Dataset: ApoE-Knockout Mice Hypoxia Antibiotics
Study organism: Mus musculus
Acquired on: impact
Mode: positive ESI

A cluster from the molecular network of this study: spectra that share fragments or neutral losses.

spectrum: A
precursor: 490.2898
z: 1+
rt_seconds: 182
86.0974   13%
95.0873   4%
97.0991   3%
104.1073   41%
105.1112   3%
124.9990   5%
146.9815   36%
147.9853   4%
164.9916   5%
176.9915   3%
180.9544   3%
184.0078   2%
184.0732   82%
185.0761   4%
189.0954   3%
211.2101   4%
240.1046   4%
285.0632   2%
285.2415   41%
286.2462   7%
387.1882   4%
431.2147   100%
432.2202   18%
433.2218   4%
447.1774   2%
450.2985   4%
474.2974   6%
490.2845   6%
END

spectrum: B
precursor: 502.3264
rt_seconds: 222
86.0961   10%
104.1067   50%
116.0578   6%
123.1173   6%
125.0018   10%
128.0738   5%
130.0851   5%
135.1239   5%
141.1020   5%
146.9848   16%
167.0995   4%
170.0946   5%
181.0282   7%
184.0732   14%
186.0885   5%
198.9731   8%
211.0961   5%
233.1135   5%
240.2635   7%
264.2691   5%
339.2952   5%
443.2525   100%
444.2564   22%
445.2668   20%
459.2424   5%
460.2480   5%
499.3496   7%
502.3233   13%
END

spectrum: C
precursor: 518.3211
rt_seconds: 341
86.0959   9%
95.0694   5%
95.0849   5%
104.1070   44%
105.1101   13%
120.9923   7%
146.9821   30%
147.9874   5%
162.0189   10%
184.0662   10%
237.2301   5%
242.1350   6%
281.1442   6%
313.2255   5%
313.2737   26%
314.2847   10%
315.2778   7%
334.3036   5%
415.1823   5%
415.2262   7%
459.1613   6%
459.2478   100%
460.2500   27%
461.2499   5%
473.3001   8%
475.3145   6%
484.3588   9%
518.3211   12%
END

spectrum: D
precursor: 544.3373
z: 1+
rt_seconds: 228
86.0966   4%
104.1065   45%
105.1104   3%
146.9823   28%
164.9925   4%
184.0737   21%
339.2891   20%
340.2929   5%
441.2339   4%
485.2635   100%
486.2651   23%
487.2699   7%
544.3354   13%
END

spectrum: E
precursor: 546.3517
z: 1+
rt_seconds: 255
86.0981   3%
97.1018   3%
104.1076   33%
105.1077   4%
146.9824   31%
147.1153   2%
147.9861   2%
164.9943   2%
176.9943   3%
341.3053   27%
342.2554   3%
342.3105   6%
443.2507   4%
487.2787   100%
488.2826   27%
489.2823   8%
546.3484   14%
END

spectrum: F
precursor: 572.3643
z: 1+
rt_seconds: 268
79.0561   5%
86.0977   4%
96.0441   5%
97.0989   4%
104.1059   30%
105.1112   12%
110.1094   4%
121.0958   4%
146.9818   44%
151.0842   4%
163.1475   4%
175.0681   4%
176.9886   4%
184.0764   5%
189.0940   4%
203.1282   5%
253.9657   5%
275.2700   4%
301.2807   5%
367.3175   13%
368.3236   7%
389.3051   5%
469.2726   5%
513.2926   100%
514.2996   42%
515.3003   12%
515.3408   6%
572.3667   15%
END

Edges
D to E: +2.0144, +H2
E to F: +26.0126, +C2H2
C to E: +28.0306, +C2H4
A to D: +54.0475, +C4H6
B to D: +42.0109, +C2H2O

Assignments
E: C26H54NO7P, [M+Na]+: LPC 18:0 or an isomer (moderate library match). Class: lysophosphatidylcholine.
D: C26H52NO7P, [M+Na]+: LPC 18:1 or an isomer (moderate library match). Belongs to lysophosphatidylcholine.
F: Likely formula C28H56NO7P ([M+Na]+, ion C28H56NNaO7P+). Likely class: Glycerophospholipids. Estimated probability 0.95.
C: E -C2H4, so C24H50NO7P as [M+Na]+; structure inferred from the neighbour only. Reads as C2H4 fewer (chain two carbons shorter).
A: [M+Na]+ of C22H46NO7P. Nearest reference: LPC 14:0; the fit is partial. Class: lysophosphatidylcholine.
B: analog of D with -C2H2O: C24H50NO6P as [M+Na]+ (level 3).
